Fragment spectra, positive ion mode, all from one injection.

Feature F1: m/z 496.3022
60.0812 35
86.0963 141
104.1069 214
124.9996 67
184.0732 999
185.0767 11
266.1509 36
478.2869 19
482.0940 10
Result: [M+H]+ of PC 15:0, C23H46NO8P. Estimated probability 0.95. It comes off at 3.7 min.
Peaks:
m/z 184.0732 C5H15NO4P+
m/z 124.9996 C2H6O4P+
m/z 104.1069 C5H14NO+
m/z 86.0963 C5H12N+

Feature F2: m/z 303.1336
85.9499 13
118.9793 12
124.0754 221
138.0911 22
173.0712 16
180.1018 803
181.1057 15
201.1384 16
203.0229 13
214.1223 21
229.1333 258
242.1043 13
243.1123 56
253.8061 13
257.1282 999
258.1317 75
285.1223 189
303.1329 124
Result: C16H19N2O4+; most likely C16H18N2O4 as [M+H]+. No structure assigned. Estimated probability 0.93. It comes off at 3.6 min.
Chance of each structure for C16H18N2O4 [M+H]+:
17% C=CC1=C(C)C(=CC2=C(C)C(CCC(=O)O)C(=O)N2)NC1=O
83% something else
Peaks:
m/z 303.1329 precursor
m/z 285.1223 C16H17N2O3+ (loss of H2O)
m/z 257.1282 C15H17N2O2+ (loss of CH2O2)
m/z 243.1123 C14H15N2O2+ (loss of C2H4O2)
m/z 229.1333 C14H17N2O+ (loss of C2H2O3)
m/z 180.1018 C10H14NO2+ (loss of C6H5NO2)
m/z 124.0754 C7H10NO+ (loss of C9H9NO3)

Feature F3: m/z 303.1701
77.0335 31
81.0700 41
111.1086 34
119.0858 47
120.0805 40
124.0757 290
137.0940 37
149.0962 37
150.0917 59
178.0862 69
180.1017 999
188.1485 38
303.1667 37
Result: Composition C17H23N2O3+; not identified further. Estimated probability 0.98. It comes off at 3.7 min.
Peaks:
m/z 303.1667 precursor
m/z 180.1017 C10H14NO2+ (loss of C7H9NO)
m/z 178.0862 C10H12NO2+ (loss of C7H11NO)
m/z 150.0917 C9H12NO+ (loss of C8H11NO2)
m/z 124.0757 C7H10NO+ (loss of C10H13NO2)
m/z 119.0858 C9H11+ (loss of C8H12N2O3)
m/z 81.0700 C6H9+

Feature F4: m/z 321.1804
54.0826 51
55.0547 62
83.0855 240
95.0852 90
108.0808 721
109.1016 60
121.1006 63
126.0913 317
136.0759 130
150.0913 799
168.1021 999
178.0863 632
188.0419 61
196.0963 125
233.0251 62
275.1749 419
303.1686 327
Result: C17H25N2O4+; most likely C17H24N2O4 as [M+H]+. No structure assigned. Estimated probability 0.90. It comes off at 3.7 min.
Peaks:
m/z 275.1749 C16H23N2O2+ (loss of CH2O2)
m/z 196.0963 C10H14NO3+ (loss of C7H11NO)
m/z 178.0863 C10H12NO2+ (loss of C7H13NO2)
m/z 168.1021 C9H14NO2+ (loss of C8H11NO2)
m/z 150.0913 C9H12NO+ (loss of C8H13NO3)
m/z 136.0759 C8H10NO+ (loss of C9H15NO3)
m/z 126.0913 C7H12NO+ (loss of C10H13NO3)
m/z 121.1006 C9H13+
m/z 109.1016 C8H13+
m/z 108.0808 C7H10N+
m/z 95.0852 C7H11+
m/z 83.0855 C6H11+
m/z 55.0547 C4H7+

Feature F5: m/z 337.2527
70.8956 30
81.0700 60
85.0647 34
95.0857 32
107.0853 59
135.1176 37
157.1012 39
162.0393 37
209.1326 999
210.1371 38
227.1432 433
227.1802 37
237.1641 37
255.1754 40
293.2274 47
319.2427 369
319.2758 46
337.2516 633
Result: Tentative composition C24H33O+. Estimated probability 0.84. It comes off at 3.6 min.
Peaks:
m/z 337.2516 precursor
m/z 319.2427 C24H31+ (loss of H2O)
m/z 293.2274 C22H29+ (loss of C2H4O)
m/z 227.1432 C16H19O+ (loss of C8H14)
m/z 209.1326 C16H17+ (loss of C8H16O)
m/z 107.0853 C8H11+
m/z 81.0700 C6H9+

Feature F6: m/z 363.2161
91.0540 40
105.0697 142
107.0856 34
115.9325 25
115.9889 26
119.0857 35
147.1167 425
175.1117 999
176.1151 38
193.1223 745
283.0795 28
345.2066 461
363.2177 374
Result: Composition C21H31O5+; not identified further. Estimated probability 1.00. It comes off at 3.7 min.
Chance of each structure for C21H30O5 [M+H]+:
12% Poststerone, CC(=O)C1CCC2(O)C3=CC(=O)C4CC(O)C(O)CC4(C)C3CCC12C
11% Chaetopenoid D, CCC(C=CC=CC(=O)OC1C=CC2=CC(O)C(O)CC2(C)C1C)CO
77% something else
Peaks:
m/z 363.2177 precursor
m/z 345.2066 C21H29O4+ (loss of H2O)
m/z 193.1223 C12H17O2+ (loss of C9H14O3)
m/z 175.1117 C12H15O+ (loss of C9H16O4)
m/z 147.1167 C11H15+
m/z 105.0697 C8H9+
m/z 91.0540 C7H7+

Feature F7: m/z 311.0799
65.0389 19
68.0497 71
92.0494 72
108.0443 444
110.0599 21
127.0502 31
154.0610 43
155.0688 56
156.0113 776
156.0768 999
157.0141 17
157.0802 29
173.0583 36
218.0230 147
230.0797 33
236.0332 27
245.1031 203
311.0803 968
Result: [M+H]+, C12H14N4O4S, COc1cc(NS(=O)(=O)c2ccc(N)cc2)nc(OC)n1, Sulfadimethoxine [level 2] Alternative with the same formula: Sulfadoxine (COc1ncnc(NS(=O)(=O)c2ccc(N)cc2)c1OC). Belongs to Benzenoids / Benzene and substituted derivatives. It comes off at 3.7 min.
Peaks:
m/z 311.0803 precursor
m/z 245.1031 C12H13N4O2+ (loss of H2O2S)
m/z 218.0230 C6H8N3O4S+ (loss of C6H7N)
m/z 156.0768 C6H10N3O2+ (loss of C6H5NO2S)
m/z 156.0113 C6H6NO2S+ (loss of C6H9N3O2)
m/z 154.0610 C6H8N3O2+ (loss of C6H7NO2S)
m/z 127.0502 C5H7N2O2+ (loss of C7H8N2O2S)
m/z 110.0599 C6H8NO+
m/z 108.0443 C6H6NO+
m/z 92.0494 C6H6N+
m/z 65.0389 C5H5+

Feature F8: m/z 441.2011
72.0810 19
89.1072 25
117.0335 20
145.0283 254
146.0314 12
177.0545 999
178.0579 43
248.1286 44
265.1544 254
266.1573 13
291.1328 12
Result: [M+H]+, C24H28N2O6, c1cc(O)c(OC)cc1C=CC(=O)NCCCCNC(=O)C=Cc1ccc(O)c(OC)c1, Diferuloyl putrescine [level 2]. It comes off at 3.7 min.
Peaks:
m/z 265.1544 C14H21N2O3+ (loss of C10H8O3)
m/z 248.1286 C14H18NO3+ (loss of C10H11NO3)
m/z 177.0545 C10H9O3+ feruloyl acylium
m/z 145.0283 C9H5O2+
m/z 117.0335 C8H5O+

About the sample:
Sample origin: Mus musculus
Acquired on: Q Exactive
Strain: C57BL/6N
Setting: chronic disruption of rhythms
Social defeat: SD
Treatment: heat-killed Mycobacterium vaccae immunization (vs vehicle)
Material: feces
Time: day 48
Method: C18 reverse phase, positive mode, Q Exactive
Latitude and longitude as deposited: 40.10 N, 107.25 W
Title: ONR Primary - Stool
Tags: GNPS, stool, sleep, metabolomics
